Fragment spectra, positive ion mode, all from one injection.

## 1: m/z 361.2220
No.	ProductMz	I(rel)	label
1	57.0701	6	C4H9+
2	68.9970	8	C3HO2+
3	111.0075	7	C5H3O3+
4	129.0180	100	C5H5O4+
5	139.0021	7
6	157.0126	7	C6H5O5+
7	165.0926	3
8	185.0806	61	C9H13O4+
9	239.2914	3
10	250.7986	3
11	259.1538	29
12	355.4137	3
Level 2: Tributyl citrate | C18H32O7 | [M+H]+ | CCCCOC(=O)CC(O)(CC(=O)OCCCC)C(=O)OCCCC. (Organic acids and derivatives > Carboxylic acids and derivatives). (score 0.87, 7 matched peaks). RT 460 s.

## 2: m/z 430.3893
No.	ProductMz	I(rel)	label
1	57.0701	18	C4H9+
2	69.0697	4	C5H9+
3	71.0855	10	C5H11+
4	81.0697	3
5	85.1010	5	C6H13+
6	95.0853	4
7	311.2939	100	C20H39O2+
8	430.3882	71	precursor
Ion formula C25H52NO4+; adduct and structure open. Likely class: Fatty Acyls. RT 459 s.

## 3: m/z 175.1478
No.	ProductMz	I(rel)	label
1	58.0705	4
2	59.0492	5
3	67.0541	11	C5H7+
4	79.0540	8	C6H7+
5	81.0697	22	C6H9+
6	87.0438	21
7	88.0213	13
8	91.0539	20	C7H7+
9	93.0695	22	C7H9+
10	95.0853	21	C7H11+
11	105.0695	26	C8H9+
12	107.0855	11	C8H11+
13	119.0852	52	C9H11+
14	130.0317	8
15	133.1010	37	C10H13+
16	133.9289	8
17	147.1162	24	C11H15+
18	151.9391	19
19	157.0421	12
20	175.1472	100	precursor
Ion formula C13H19+; adduct and structure open. May be an in-source fragment. RT 355 s.

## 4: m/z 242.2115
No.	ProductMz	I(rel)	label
1	55.0544	35	C4H7+
2	57.0700	12	C4H9+
3	67.0542	57	C5H7+
4	69.0698	44	C5H9+
5	71.0855	7	C5H11+
6	79.0539	8	C6H7+
7	81.0697	73	C6H9+
8	83.0854	47	C6H11+
9	93.0696	9	C7H9+
10	95.0854	100	C7H11+
11	97.1010	52	C7H13+
12	107.0855	13	C8H11+
13	109.1011	50	C8H13+
14	111.0803	6	C7H11O+
15	111.1168	10	C8H15+
16	119.0853	9	C9H11+
17	121.1012	12	C9H13+
18	123.1167	24	C9H15+
19	125.0956	15	C8H13O+
20	133.1012	20	C10H13+
21	137.0963	9
22	147.1166	15	C11H15+
23	151.1113	7
24	165.1636	7	C12H21+
25	189.1634	50	C14H21+
26	207.1742	27	C14H23O+
27	225.1839	11	C14H25O2+
28	242.2116	24	precursor
Ion formula C14H28NO2+; adduct and structure open. RT 377 s.

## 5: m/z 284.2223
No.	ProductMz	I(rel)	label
1	55.0544	6	C4H7+
2	57.0702	8	C4H9+
3	67.0543	19	C5H7+
4	79.0541	12	C6H7+
5	81.0336	38	C5H5O+
6	81.0699	20	C6H9+
7	83.0489	6	C5H7O+
8	83.0855	8	C6H11+
9	91.0541	8	C7H7+
10	93.0699	19	C7H9+
11	95.0490	6	C6H7O+
12	95.0855	16	C7H11+
13	97.1015	6	C7H13+
14	105.0700	6	C8H9+
15	107.0856	7	C8H11+
16	113.0493	5
17	119.0855	7	C9H11+
18	121.1012	15	C9H13+
19	131.0855	8	C10H11+
20	133.1014	7	C10H13+
21	147.1170	5	C11H15+
22	171.1162	4	C13H15+
23	221.1881	7
24	231.1731	4	C16H23O+
25	246.8939	5
26	249.1849	100	C16H25O2+
27	266.2103	30	C16H28NO2+
28	267.1946	16	C16H27O3+
Ion formula C16H30NO3+; adduct and structure open. RT 337 s.

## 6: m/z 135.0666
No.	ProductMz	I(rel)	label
1	67.0418	4
2	68.0370	3
3	83.0241	3
4	84.0318	12
5	93.0448	100	C5H5N2+
6	94.0526	77	C5H6N2+•
7	95.0604	7	C5H7N2+
8	108.0683	6
C6H7N4+; most likely C6H6N4 as [M+H]+. No structure assigned. RT 601 s.

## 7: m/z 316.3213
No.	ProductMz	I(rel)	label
1	55.0545	12	C4H7+
2	57.0702	16	C4H9+
3	63.0213	6
4	67.0543	15	C5H7+
5	69.0699	19	C5H9+
6	71.0856	12	C5H11+
7	81.0698	26	C6H9+
8	83.0855	10	C6H11+
9	95.0852	15	C7H11+
10	111.9094	8
11	133.9298	10
12	266.2838	18	C18H36N+
13	277.7975	8
14	284.2953	31	C18H38NO+
15	298.3095	30	C19H40NO+
16	316.3206	100	precursor
C19H42NO2+; most likely C19H41NO2 as [M+H]+. No structure assigned. RT 386 s.

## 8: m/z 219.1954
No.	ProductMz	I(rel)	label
1	55.0545	35	C4H7+
2	57.0701	90	C4H9+
3	73.0646	6	C4H9O+
4	83.0852	14	C6H11+
5	89.0596	100
6	101.0960	53	C6H13O+
7	107.0702	23	C4H11O3+
8	121.1007	7
9	136.1040	3
10	137.1772	3
11	145.1220	10	C8H17O2+
12	163.1326	9	C8H19O3+
13	203.1426	26
Level 3: related to the [M+H]+ ion of Tetraethyleneglycol monobutyl ether, CCCCOCCOCCOCCOCCO, with -O2 (-31.9898 Da). (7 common, 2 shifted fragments) So [M+H]+ of C12H26O3. The formula is firmer than the structure. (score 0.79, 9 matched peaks). RT 425 s.

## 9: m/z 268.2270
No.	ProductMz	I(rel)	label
1	55.0544	21	C4H7+
2	57.0337	14	C3H5O+
3	57.0699	7	C4H9+
4	67.0543	61	C5H7+
5	69.0698	25	C5H9+
6	81.0697	100	C6H9+
7	83.0853	17	C6H11+
8	91.0543	7	C7H7+
9	93.0697	28	C7H9+
10	95.0853	100	C7H11+
11	97.1008	10	C7H13+
12	106.0593	7
13	107.0851	13	C8H11+
14	109.1011	57	C8H13+
15	121.1009	28	C9H13+
16	123.1167	22	C9H15+
17	133.1013	11	C10H13+
18	135.1163	26	C10H15+
19	156.1449	7
20	205.1948	13	C15H25+
21	233.1887	9
22	251.1998	44	C16H27O2+
23	268.2276	34	precursor
Ion formula C16H30NO2+; adduct and structure open. RT 398 s.

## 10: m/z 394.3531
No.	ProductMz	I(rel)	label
1	50.8982	4
2	52.8926	4
3	89.0596	61
4	133.0857	19
5	144.1175	5
6	164.9189	5
7	195.1228	100	C8H19O5+
8	312.2165	6
9	345.1908	5
10	377.3256	28	C21H45O5+
C21H48NO5+; most likely C21H44O5 as [M+NH4]+. No structure assigned. Likely class: Organooxygen compounds. RT 509 s.
Ranked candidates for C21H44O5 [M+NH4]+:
- 13% 2-[2-[2-(2-tridecoxyethoxy)ethoxy]ethoxy]ethanol, CCCCCCCCCCCCCOCCOCCOCCOCCO
- 6% 2-[2-[2-(2-tridecan-7-yloxyethoxy)ethoxy]ethoxy]ethanol, CCCCCCC(CCCCCC)OCCOCCOCCOCCO
- 4% CCCCCCCCCCCC(C)OCCOCCOCCOCCO (in silico)
- 77% other

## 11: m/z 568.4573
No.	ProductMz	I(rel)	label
1	55.0545	2	C4H7+
2	57.0700	6	C4H9+
3	62.0600	4	C2H8NO+
4	67.0544	3	C5H7+
5	69.0698	2	C5H9+
6	80.0159	3
7	81.0698	26	C6H9+
8	83.0856	3	C6H11+
9	84.0808	12	C5H10N+
10	95.0853	4	C7H11+
11	102.0912	43	C5H12NO+
12	123.1166	25	C9H15+
13	128.1068	5	C7H14NO+
14	311.2611	4
15	311.2940	38	C20H39O2+
16	368.3511	42	C23H46NO2+
17	394.3665	4	C25H48NO2+
18	396.3855	3
19	476.2029	3
20	568.4564	100	precursor
Ion formula C33H62NO6+; adduct and structure open. RT 479 s.

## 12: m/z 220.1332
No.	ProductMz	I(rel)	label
1	57.0702	3
2	69.0335	19	C4H5O+
3	69.0699	100	C5H9+
4	70.1014	3
5	108.0809	4
6	132.0809	8	C9H10N+
7	143.0722	5
8	154.0028	4
9	196.9326	9
10	202.1223	42	C13H16NO+
11	204.1455	7
12	205.1586	22
13	220.1332	13	precursor
Ion formula C13H18NO2+; adduct and structure open. RT 159 s.

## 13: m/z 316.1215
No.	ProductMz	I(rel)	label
1	50.9583	1
2	57.0701	29	C4H9+
3	66.0637	1
4	77.0986	1
5	79.0542	3	C6H7+
6	107.0491	11	C7H7O+
7	119.0854	2	C9H11+
8	123.0801	3	C8H11O+
9	126.0102	1	C6H5ClN+
10	135.0802	1	C9H11O+
11	141.0205	1	C6H6ClN2+
12	154.0171	6	C6H5ClN3+
13	163.1115	2	C11H15O+
14	197.0836	2	C10H14ClN2+
15	215.9607	1
16	252.7606	1
17	260.0584	27	C13H11ClN3O+
18	301.0899	2
19	316.1212	100	precursor
[M+H]+, C17H18ClN3O, Cc1cc(-n2nc3ccc(Cl)cc3n2)c(O)c(C(C)(C)C)c1, Bumetrizole [level 2]. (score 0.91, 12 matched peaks). RT 562 s.

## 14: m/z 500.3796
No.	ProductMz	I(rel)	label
1	50.9223	6
2	57.0700	22	C4H9+
3	65.9546	6
4	65.9703	5
5	71.0855	30	C5H11+
6	73.0643	7	C4H9O+
7	89.0597	59	C4H9O2+
8	96.0370	7
9	117.9852	7
10	133.0862	10	C6H13O3+
11	329.8013	8
12	483.3536	21	C24H51O9+
13	500.3796	100	precursor
C24H54NO9+; most likely C24H50O9 as [M+NH4]+. No structure assigned. Likely class: Organooxygen compounds. RT 415 s.
Ranked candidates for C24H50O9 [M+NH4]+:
- 30% CCCCCCCCOCCOCCOCCOCCOCCOCCOCCOCCO
- 3% CCCCC(CC)COCCOCCOCCOCCOCCOCCOCCOCCO
- 67% other

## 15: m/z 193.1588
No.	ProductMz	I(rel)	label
1	55.0544	10	C4H7+
2	57.0337	4	C3H5O+
3	57.0701	6	C4H9+
4	59.0494	6	C3H7O+
5	67.0542	28	C5H7+
6	69.0699	10	C5H9+
7	71.0489	10	C4H7O+
8	79.0541	14	C6H7+
9	81.0698	36	C6H9+
10	85.0648	8	C5H9O+
11	91.0541	16	C7H7+
12	93.0697	24	C7H9+
13	95.0854	59	C7H11+
14	97.0647	9	C6H9O+
15	105.0698	13	C8H9+
16	107.0854	22	C8H11+
17	107.9602	5
18	109.1010	25	C8H13+
19	111.0803	6	C7H11O+
20	119.0854	28	C9H11+
21	121.1008	14	C9H13+
22	123.0800	6	C8H11O+
23	133.1010	28	C10H13+
24	135.1164	12	C10H15+
25	147.1165	17	C11H15+
26	149.1324	15	C11H17+
27	175.1478	67	C13H19+
28	193.1585	100	precursor
Ion formula C13H21O+; adduct and structure open. RT 352 s.

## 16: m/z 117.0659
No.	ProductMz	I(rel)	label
1	57.0450	9	C2H5N2+
2	59.0147	6
3	60.0446	35	C2H6NO+
4	72.0444	16	C3H6NO+
5	75.0553	100	C2H7N2O+
6	100.0392	92	C4H6NO2+
C4H9N2O2+; most likely C4H8N2O2 as [M+H]+. No structure assigned. Likely class: Carboxylic acids and derivatives. RT 541 s.
Ranked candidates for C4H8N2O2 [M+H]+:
- 14% N-acetyl-2-aminoacetamide, CC(=O)NC(=O)CN
- 86% other

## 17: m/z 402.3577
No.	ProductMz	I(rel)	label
1	57.0701	18	C4H9+
2	69.0699	3
3	71.0855	8	C5H11+
4	85.1008	5	C6H13+
5	283.2627	100	C18H35O2+
6	402.3572	83	precursor
Ion formula C23H48NO4+; adduct and structure open. RT 438 s.

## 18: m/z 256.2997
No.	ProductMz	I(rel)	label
1	55.0543	5	C4H7+
2	56.8972	3
3	57.0700	8	C4H9+
4	60.0811	15
5	67.0542	6
6	69.0699	7	C5H9+
7	71.0488	3
8	71.0856	6	C5H11+
9	81.0697	5
10	83.0854	4	C6H11+
11	85.1010	3	C6H13+
12	95.0854	8
13	97.1013	6	C7H13+
14	109.1010	7
15	118.9600	3
16	120.0165	3
17	256.2994	100	precursor
Ion formula C17H38N+; adduct and structure open. RT 415 s.

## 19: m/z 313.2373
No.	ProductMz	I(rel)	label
1	53.9062	4
2	55.0543	8	C4H7+
3	57.0701	9	C4H9+
4	67.0542	100	C5H7+
5	72.0884	4
6	81.0697	16	C6H9+
7	83.0853	12	C6H11+
8	85.0647	43	C5H9O+
9	91.0543	15	C7H7+
10	95.0490	14	C6H7O+
11	95.0853	34	C7H11+
12	109.1009	16	C8H13+
13	113.0595	68	C6H9O2+
14	131.0701	23	C6H11O3+
15	149.0229	6
16	183.1739	8	C12H23O+
17	247.1489	6
Ion formula C18H33O4+; adduct and structure open. RT 447 s.

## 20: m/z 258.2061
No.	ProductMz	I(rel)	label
1	55.0544	6	C4H7+
2	57.0699	5	C4H9+
3	67.0540	4	C5H7+
4	69.0697	10	C5H9+
5	71.0854	4	C5H11+
6	81.0698	7	C6H9+
7	83.0853	8	C6H11+
8	93.0695	4
9	95.0853	14	C7H11+
10	97.1009	6	C7H13+
11	107.0850	6	C8H11+
12	109.1012	4
13	121.1008	7	C9H13+
14	138.1273	6	C9H16N+
15	168.1079	3
16	177.1626	7	C13H21+
17	187.1488	4	C14H19+
18	194.1900	12	C13H24N+
19	218.0052	3
20	222.1848	3
21	240.1951	100	C14H26NO2+
22	240.2676	5
23	241.1804	4
C14H28NO3+; most likely C14H27NO3 as [M+H]+. No structure assigned. RT 344 s.
Ranked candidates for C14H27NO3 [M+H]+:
- 16% 14-amino-14-oxotetradecanoic acid, NC(=O)CCCCCCCCCCCCC(=O)O (in silico)
- 84% other

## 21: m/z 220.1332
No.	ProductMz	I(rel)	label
1	63.9465	3
2	69.0335	25	C4H5O+
3	69.0699	100	C5H9+
4	73.0671	3
5	74.9091	3
6	114.0776	4
7	118.8558	4
8	132.0809	12	C9H10N+
9	148.8999	4
10	196.9324	6
11	202.1221	52	C13H16NO+
12	204.1470	5
13	205.1587	23
14	220.1330	17	precursor
Ion formula C13H18NO2+; adduct and structure open. RT 193 s.

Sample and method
Instrument: Q Exactive
Study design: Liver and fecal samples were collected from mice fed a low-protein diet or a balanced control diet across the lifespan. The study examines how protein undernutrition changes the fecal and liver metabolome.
Sample: run type: blank
Project: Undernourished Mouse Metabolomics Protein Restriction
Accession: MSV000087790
